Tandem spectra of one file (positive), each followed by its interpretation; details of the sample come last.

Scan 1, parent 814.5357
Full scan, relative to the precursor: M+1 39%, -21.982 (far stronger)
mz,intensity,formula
86.096,23,C5H12N+
93.070,2,
95.085,2,
106.067,2,
109.101,2,
124.998,2,
131.086,1,
139.868,2,
146.982,54,C2H5NaO4P+
184.073,27,
218.029,2,
325.274,5,C20H37O3+
487.224,2,
609.489,9,
631.333,3,
631.469,100,
631.604,3,
632.473,10,
755.463,28,C42H69NaO8P+
814.534,13,precursor
Best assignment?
Ion C45H78NNaO8P+, likely [M+Na]+ of C45H78NO8P; structure open. Retention time: 8.6 min. Collision energy 30.

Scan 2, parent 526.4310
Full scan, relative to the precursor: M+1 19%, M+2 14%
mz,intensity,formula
89.060,69,
90.073,24,
133.086,100,
177.112,26,
327.201,30,C14H31O8+
341.941,24,
Best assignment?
Ion C27H60NO8+, likely [M+NH4]+ of C27H56O8; structure open. Retention time: 8.6 min. Collision energy 30.
Structure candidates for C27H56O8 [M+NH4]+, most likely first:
0.19 CCCCCCCCCCCCCOCCOCCOCCOCCOCCOCCOCCO
0.10 CCCCCCCCCCCC(C)OCCOCCOCCOCCOCCOCCOCCO (in silico)
0.71 other

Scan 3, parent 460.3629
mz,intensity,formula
88.112,66,
98.999,49,
102.127,56,
159.065,100,C7H11O4+
286.077,44,
383.317,54,
Best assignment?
Composition C25H50NO6+; not identified further. Retention time: 8.6 min. Collision energy 30.

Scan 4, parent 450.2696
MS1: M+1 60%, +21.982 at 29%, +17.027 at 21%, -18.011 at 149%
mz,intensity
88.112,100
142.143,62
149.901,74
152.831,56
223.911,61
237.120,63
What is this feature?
No confident match or formula. Retention time: 8.6 min. Collision energy 30.

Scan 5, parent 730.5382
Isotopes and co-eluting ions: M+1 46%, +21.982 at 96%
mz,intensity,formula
86.096,2,
125.000,2,
184.073,100,C5H15NO4P+
185.076,1,
730.541,2,precursor
What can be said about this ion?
Composition C40H77NO8P+; not identified further. Retention time: 8.6 min. Collision energy 30.

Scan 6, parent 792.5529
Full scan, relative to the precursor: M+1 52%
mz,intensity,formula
86.096,3,
125.000,2,
184.073,100,C5H15NO4P+
792.554,1,precursor
Best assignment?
Ion formula probably C45H79NO8P+. Retention time: 8.6 min. Collision energy 30.

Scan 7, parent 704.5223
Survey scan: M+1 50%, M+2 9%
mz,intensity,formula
86.096,2,
125.000,2,
184.073,100,C5H15NO4P+
704.525,1,precursor
Best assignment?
[M+H]+ of PC 30:1, C38H74NO8P. Retention time: 8.6 min. Collision energy 30.

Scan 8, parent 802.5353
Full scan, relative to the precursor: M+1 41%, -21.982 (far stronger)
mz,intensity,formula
86.096,29,C5H12N+
91.054,2,
95.085,5,C7H11+
121.100,2,
126.997,2,
146.982,85,C2H5NaO4P+
163.147,2,
184.053,3,
184.073,54,
185.077,3,
337.272,3,
463.218,3,
597.489,21,
598.485,2,
619.340,4,
619.469,100,
620.469,10,
677.219,2,
707.417,3,
743.461,38,C41H69NaO8P+
802.531,18,precursor
Identity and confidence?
Ion C44H78NNaO8P+, likely [M+Na]+ of C44H78NO8P; structure open. Retention time: 8.6 min. Collision energy 30.

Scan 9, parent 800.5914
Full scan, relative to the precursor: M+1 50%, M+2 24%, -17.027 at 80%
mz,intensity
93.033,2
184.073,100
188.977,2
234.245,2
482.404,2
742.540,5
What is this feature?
Not annotated. Retention time: 8.6 min. Collision energy 30.

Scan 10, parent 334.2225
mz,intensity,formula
97.065,100,C6H9O+
101.059,75,C5H9O2+
113.060,84,C6H9O2+
131.070,64,C6H11O3+
193.236,36,
What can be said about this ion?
Composition C16H32NO6+; not identified further. Retention time: 8.6 min. Collision energy 30.

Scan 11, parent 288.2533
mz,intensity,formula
88.076,39,C4H10NO+
106.086,100,C4H12NO2+
109.102,18,C8H13+
170.926,20,
227.202,24,
Best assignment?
[M+H]+ of C16H33NO3: Lauryl diethanolamide, CCCCCCCCCCCC(=O)N(CCO)CCO, or an isomer much like it. Retention time: 8.6 min. Collision energy 30.
Structure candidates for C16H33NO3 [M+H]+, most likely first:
0.16 Lauryl diethanolamide, CCCCCCCCCCCC(=O)N(CCO)CCO
0.84 other

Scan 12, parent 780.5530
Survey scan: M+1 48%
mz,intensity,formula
86.096,3,
125.000,2,
184.073,100,C5H15NO4P+
185.076,1,
780.553,1,precursor
Which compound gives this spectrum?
Ion C44H79NO8P+, likely [M+H]+ of C44H78NO8P; structure open. Likely class: Glycerophospholipids. Retention time: 8.6 min. Collision energy 30.

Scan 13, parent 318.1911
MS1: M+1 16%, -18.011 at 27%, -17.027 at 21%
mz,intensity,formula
97.065,100,C6H9O+
99.044,76,C5H7O2+
101.059,48,C5H9O2+
113.060,68,C6H9O2+
115.075,54,C6H11O2+
123.080,52,C8H11O+
127.918,46,
Identity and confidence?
Ion formula probably C15H28NO6+. Retention time: 8.6 min. Collision energy 30.

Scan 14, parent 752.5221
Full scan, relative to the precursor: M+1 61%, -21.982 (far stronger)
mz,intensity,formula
86.097,27,C5H12N+
146.981,100,C2H5NaO4P+
184.073,31,
451.237,11,
547.474,30,C38H61NO+•
569.455,76,
693.449,26,
752.521,26,precursor
Identity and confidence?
Ion C40H76NNaO8P+, likely [M+Na]+ of C40H76NO8P; structure open. Retention time: 8.6 min. Collision energy 30.

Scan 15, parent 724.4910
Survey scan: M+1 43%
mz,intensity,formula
95.085,43,C7H11+
282.004,24,
299.258,36,C18H35O3+
300.262,62,
335.258,68,C21H35O3+
386.983,26,
421.938,24,
563.315,25,
585.480,100,
What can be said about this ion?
Composition C40H71NO8P+; not identified further. Likely class: Glycerophospholipids. Retention time: 8.6 min. Collision energy 30.

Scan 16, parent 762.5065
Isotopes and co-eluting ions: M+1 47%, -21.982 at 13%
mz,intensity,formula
81.070,19,C6H9+
83.085,5,C6H11+
91.054,11,C7H7+
93.070,14,C7H9+
95.085,21,C7H11+
97.065,4,C6H9O+
105.070,9,C8H9+
107.085,10,C8H11+
109.101,12,C8H13+
117.070,8,C9H9+
119.085,12,C9H11+
121.101,11,C9H13+
123.117,8,C9H15+
131.085,10,C10H11+
133.101,10,C10H13+
135.117,8,C10H15+
145.101,8,C11H13+
147.117,6,C11H15+
159.117,5,C12H15+
161.132,5,C12H17+
163.148,4,C12H19+
184.073,21,C5H15NO4P+
201.164,6,C15H21+
263.237,7,C18H31O+
328.263,6,C22H34NO+
337.274,53,C21H37O3+
621.487,100,C41H65O4+
622.491,9,
Annotation?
Composition C43H73NO8P+; not identified further. Retention time: 8.7 min. Collision energy 30.

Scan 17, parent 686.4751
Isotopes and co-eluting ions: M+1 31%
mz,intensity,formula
84.081,16,C5H10N+
123.117,20,C9H15+
135.116,31,C10H15+
184.074,16,C12H10NO+
284.186,14,
313.272,17,C19H37O3+
351.385,15,
455.089,14,
545.457,100,
546.460,13,
What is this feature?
Composition C37H69NO8P+; not identified further. Retention time: 8.7 min. Collision energy 30.

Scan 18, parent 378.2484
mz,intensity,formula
97.065,100,C6H9O+
99.043,67,C5H7O2+
111.080,94,C7H11O+
210.826,61,
307.894,63,
Annotation?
Composition C18H36NO7+; not identified further. Retention time: 8.7 min. Collision energy 30.

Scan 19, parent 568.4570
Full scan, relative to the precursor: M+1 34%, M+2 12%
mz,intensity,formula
81.070,3,
102.040,2,
102.091,5,C5H12NO+
123.117,28,C9H15+
202.841,2,
240.058,2,
311.294,15,C20H39O2+
328.321,2,
368.292,4,
368.352,100,C23H46NO2+
369.356,5,
394.367,4,
568.457,33,precursor
Identity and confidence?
Ion formula probably C33H62NO6+. Retention time: 8.7 min. Collision energy 30.

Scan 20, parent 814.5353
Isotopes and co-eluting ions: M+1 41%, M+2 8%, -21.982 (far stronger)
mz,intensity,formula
86.096,20,C5H12N+
93.070,2,
95.086,2,
109.101,2,
121.102,2,
129.089,1,
146.982,77,C2H5NaO4P+
184.073,26,
321.866,1,
325.274,7,
443.505,1,
453.237,4,C22H39NaO6P+
609.488,13,C40H65O4+
610.492,1,
631.333,2,
631.469,100,
632.477,9,C36H68NNaO4P+
755.462,27,C42H69NaO8P+
756.466,3,
814.534,19,precursor
Which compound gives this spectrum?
Ion C45H78NNaO8P+, likely [M+Na]+ of C45H78NO8P; structure open. Likely class: Glycerophospholipids. Retention time: 8.7 min. Collision energy 30.

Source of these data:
Species: Caenorhabditis elegans
MS platform: Thermo Orbitrap ID-X Tribrid
Study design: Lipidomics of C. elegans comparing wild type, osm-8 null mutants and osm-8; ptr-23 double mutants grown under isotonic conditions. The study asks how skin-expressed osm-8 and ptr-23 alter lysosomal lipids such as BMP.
Method: positive mode lipidomics, C18
Medium: NGM plates with OP50, 51 mM NaCl
Genotype: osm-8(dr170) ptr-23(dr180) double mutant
Time: day 1 adult
Material: whole worms (day 1 adults)
Dataset: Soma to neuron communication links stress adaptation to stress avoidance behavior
